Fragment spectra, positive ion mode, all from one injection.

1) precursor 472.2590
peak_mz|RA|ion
106.132|2|
144.081|6|C10H10N+
170.096|17|C12H12N+
171.092|3|
199.122|3|
249.138|6|C17H17N2+
251.154|100|C17H19N2+
254.117|4|C16H16NO2+
256.134|4|
285.038|2|
286.142|12|
313.308|3|
335.174|18|C21H23N2O2+
337.797|4|
337.830|4|
349.425|2|
400.114|3|
408.206|5|C27H26N3O+ (C2H8O2 lost)
440.231|9|C28H30N3O2+ (CH4O lost)
472.260|37|C29H34N3O3+ precursor
What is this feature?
Ion formula C29H34N3O3+; adduct and structure open. Estimated probability 0.94. Retention 6.5 min.

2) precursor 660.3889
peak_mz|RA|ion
95.086|13|C7H11+
107.086|14|C8H11+
109.102|14|C8H13+
121.101|18|C9H13+
147.117|12|C11H15+
164.070|84|C9H10NO2+
171.117|12|C13H15+
173.132|15|C13H17+
187.148|20|C14H19+
192.065|21|C10H10NO3+
210.076|100|C10H12NO4+
213.164|17|C16H21+
215.179|15|C16H23+
241.195|15|C18H25+
253.195|16|C19H25+
293.226|17|C22H29+
294.097|21|C14H16NO6+
295.242|20|C22H31+
297.258|15|C22H33+
624.369|12|C40H50NO5+ (2 H2O lost)
642.378|33|C40H52NO6+ (H2O lost)
660.390|53|C40H54NO7+ precursor
Identity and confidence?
Tentative composition C40H54NO7+. Estimated probability 0.63. Retention 6.5 min.

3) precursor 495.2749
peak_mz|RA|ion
144.081|24|C10H10N+
166.086|2|
170.096|23|C12H12N+
171.091|6|C11H11N2+
180.102|4|C10H14NO2+
199.123|3|
222.127|3|
249.138|6|C17H17N2+
251.154|100|C17H19N2+
303.148|2|
305.164|3|
309.159|12|C19H21N2O2+
311.174|8|C19H23N2O2+
323.175|2|
335.175|47|C21H23N2O2+
337.190|4|
434.221|3|
463.248|11|C30H31N4O+ (CH4O lost)
495.275|44|C31H35N4O2+ precursor
What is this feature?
Likely formula C31H34N4O2 ([M+H]+, ion C31H35N4O2+). Estimated probability 0.96. Retention 6.4 min.
Ranked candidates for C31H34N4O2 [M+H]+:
C=CC1CN2CCc3c([nH]c4ccccc34)C2CC1C(C(=O)OC)C1NCCc2c1[nH]c1ccccc21 0.34
other 0.66

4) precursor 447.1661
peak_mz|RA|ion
132.985|1|
144.081|6|C10H10N+
170.096|2|C12H12N+
171.091|1|C11H11N2+
221.108|1|C15H13N2+
223.123|1|C15H15N2+
249.101|7|C16H13N2O+
265.097|1|C16H13N2O2+
267.112|14|C16H15N2O2+
277.134|2|C18H17N2O+
332.138|5|C20H18N3O2+
332.176|2|C21H22N3O+
333.122|2|C20H17N2O3+
358.155|5|C22H20N3O2+ (C2H3NO3 lost)
401.159|5|C23H21N4O3+ (CH2O2 lost)
403.174|1|
429.155|4|C24H21N4O4+ (H2O lost)
430.138|11|C24H20N3O5+ (NH3 lost)
447.165|100|C24H23N4O5+ precursor
Annotation?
Ion formula C24H23N4O5+; adduct and structure open. Estimated probability 0.96. Retention 6.4 min.

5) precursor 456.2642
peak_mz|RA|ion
144.081|6|C10H10N+
170.096|8|C12H12N+
180.102|2|
218.117|2|
222.127|2|
249.138|5|C17H17N2+
251.154|100|C17H19N2+
270.148|7|C17H20NO2+
272.164|7|C17H22NO2+
323.175|2|
335.174|13|C21H23N2O2+
424.238|9|C28H30N3O+ (CH4O lost)
456.264|25|C29H34N3O2+ precursor
Best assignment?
Ion formula C29H34N3O2+; adduct and structure open. Estimated probability 0.96. Retention 6.5 min.

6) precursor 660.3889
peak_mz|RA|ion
95.086|30|C7H11+
109.101|15|C8H13+
133.102|13|C10H13+
157.101|14|C12H13+
161.132|13|C12H17+
164.070|18|C9H10NO2+
173.132|20|C13H17+
185.132|23|C14H17+
187.148|73|C14H19+
192.065|14|C10H10NO3+
199.147|14|C15H19+
210.075|38|C10H12NO4+
239.179|17|C18H23+
251.178|15|C19H23+
280.083|14|
293.225|39|C22H29+
311.237|17|C22H31O+
321.258|39|C24H33+
339.267|25|C24H35O+
415.299|15|C30H39O+
642.377|100|C40H52NO6+ (H2O lost)
660.388|18|C40H54NO7+ precursor
Identity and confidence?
Tentative composition C40H54NO7+. Estimated probability 0.65. Retention 6.9 min.

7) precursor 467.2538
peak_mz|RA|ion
293.127|6|C18H17N2O2+
349.189|3|
365.185|26|C22H25N2O3+
393.180|100|C23H25N2O4+ (C4H10O lost)
449.243|6|C27H33N2O4+ (H2O lost)
467.254|54|C27H35N2O5+ precursor
Identity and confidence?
Likely formula C27H34N2O5 ([M+H]+, ion C27H35N2O5+). Estimated probability 0.73. Retention 6.6 min.

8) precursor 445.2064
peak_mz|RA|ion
59.050|4|C3H7O+
85.029|5|C4H5O2+
95.049|5|C6H7O+
107.049|40|C7H7O+
109.028|19|C6H5O2+
109.065|4|C7H9O+
121.065|4|
125.023|7|C6H5O3+
125.060|5|C7H9O2+
139.039|9|C7H7O3+
149.059|18|C9H9O2+
151.039|20|C8H7O3+
165.054|37|C9H9O3+
167.070|6|C9H11O3+
177.054|100|C10H9O3+
181.086|6|C10H13O3+
181.122|4|C11H17O2+
195.065|21|C10H11O4+
207.101|25|C12H15O3+
209.080|38|C11H13O4+
213.112|5|C11H17O4+
251.127|14|C14H19O4+
What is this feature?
Ion formula C21H33O10+; adduct and structure open. Estimated probability 1.00. Retention 7.3 min.

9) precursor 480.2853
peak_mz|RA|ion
144.080|4|
170.096|16|C12H12N+
171.091|3|
199.123|3|
221.164|3|
222.127|3|
242.138|5|C12H20NO4+
249.138|6|C17H17N2+
251.154|100|C17H19N2+
279.169|3|
294.170|12|C16H24NO4+
296.185|2|
303.148|4|
335.175|23|C21H23N2O2+
448.259|15|C27H34N3O3+ (CH4O lost)
480.285|40|C28H38N3O4+ precursor
What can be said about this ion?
Likely formula C28H37N3O4 ([M+H]+, ion C28H38N3O4+). Estimated probability 0.97. Retention 6.5 min.

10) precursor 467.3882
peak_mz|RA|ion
95.086|46|C7H11+
107.086|24|C8H11+
109.101|47|C8H13+
119.086|23|C9H11+
121.101|25|C9H13+
123.117|22|C9H15+
135.117|28|C10H15+
147.117|17|C11H15+
161.132|23|C12H17+
163.148|20|C12H19+
177.163|21|C13H21+
189.164|82|C14H21+
191.179|72|C14H23+
201.163|17|C15H21+
203.179|47|C15H23+
205.195|21|C15H25+
215.179|28|C16H23+
217.195|44|C16H25+
243.210|17|C18H27+
245.226|39|C18H29+
407.366|100|C30H47+ (C2H4O2 lost)
467.386|41|C32H51O2+ precursor
Identity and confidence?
Ion formula C32H51O2+; adduct and structure open. Likely class: Prenol lipids. Estimated probability 1.00. Retention 7.8 min.

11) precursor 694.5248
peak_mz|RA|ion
60.045|5|C2H6NO+
67.055|7|C5H7+
81.071|8|C6H9+
82.066|9|C5H8N+
95.086|7|C7H11+
109.101|7|C8H13+
117.070|4|C9H9+
123.117|5|C9H15+
131.086|6|C10H11+
145.101|6|C11H13+
159.117|6|C12H15+
215.180|6|C16H23+
243.210|34|C18H27+
260.237|100|C18H30N+
261.222|4|C18H29O+
272.258|15|C16H34NO2+
278.248|13|C18H32NO+
368.316|6|C22H42NO3+
514.461|13|C34H60NO2+
516.478|10|C34H62NO2+
532.470|5|
694.527|4|C40H72NO8+ precursor
Annotation?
Lipid HexCer 34:4;O2 (C40H71NO8, [M+H]+); chains and positions are not fixed. Estimated probability 0.92. Retention 7.5 min.

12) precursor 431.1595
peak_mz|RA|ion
185.070|2|
193.013|4|C9H5O5+
207.028|3|C10H7O5+
330.098|1|
343.071|17|C20H11N2O4+ (C5H12O lost)
357.086|63|C21H13N2O4+ (C4H10O lost)
375.097|12|C21H15N2O5+ (C4H8 lost)
399.133|19|C24H19N2O4+ (CH4O lost)
431.159|100|C25H23N2O5+ precursor
Which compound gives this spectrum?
Ion formula C25H23N2O5+; adduct and structure open. Estimated probability 0.94. Retention 8.0 min.

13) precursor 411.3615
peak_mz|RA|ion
69.070|4|C5H9+
81.070|4|C6H9+
83.086|9|C6H11+
95.086|5|C7H11+
97.065|23|C6H9O+
97.101|4|C7H13+
109.065|20|C7H9O+
109.101|4|C8H13+
111.117|2|C8H15+
121.101|2|C9H13+
123.117|3|C9H15+
135.116|3|C10H15+
139.148|3|C10H19+
147.117|2|C11H15+
159.117|2|C12H15+
175.111|4|C12H15O+
177.127|2|C12H17O+
271.205|3|C19H27O+
299.237|3|C21H31O+
313.253|2|
393.352|9|C29H45+ (H2O lost)
411.362|100|C29H47O+ precursor
Best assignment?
Likely formula C29H46O ([M+H]+, ion C29H47O+). Likely class: Steroids and steroid derivatives. Estimated probability 0.95. Retention 7.7 min.
Ranked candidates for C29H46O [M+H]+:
Stigmasta-4,22-dien-3-one, CCC(C=CC(C)C1CCC2C3CCC4=CC(=O)CCC4(C)C3CCC12C)C(C)C 0.21
C=C(CCC(C)C1CCC2C3CCC4=CC(=O)CCC4(C)C3CCC12C)C(C)CC 0.03
other 0.76

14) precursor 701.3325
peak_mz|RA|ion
279.113|3|
281.128|51|C17H17N2O2+
377.184|3|
421.211|100|C25H29N2O4+
701.332|75|C42H45N4O6+ precursor
Which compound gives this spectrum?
Likely formula C42H44N4O6 ([M+H]+, ion C42H45N4O6+). Estimated probability 0.91. Retention 7.1 min.
Ranked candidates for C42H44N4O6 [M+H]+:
COC(=O)C1=COC(C)C2Cn3ccc4c5ccccc5nc-4c3C(C3OC(C)C4CN5CCc6c([nH]c7ccccc67)C5CC4C3C(=O)OC)C12 0.20
COC(=O)C1=CN2CCc3c([nH]c4ccccc34)C2CC1C1=COC(C2C(C)OC=C3C(=O)N4CCc5c([nH]c6cc(O)ccc56)C4CC32)CC1C (in silico) 0.04
other 0.76

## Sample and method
Sample origin: Phyla scaberrima
Mass spectrometer: Orbitrap Fusion
Material: stem
Setting: botanical garden, adult live plants
Project: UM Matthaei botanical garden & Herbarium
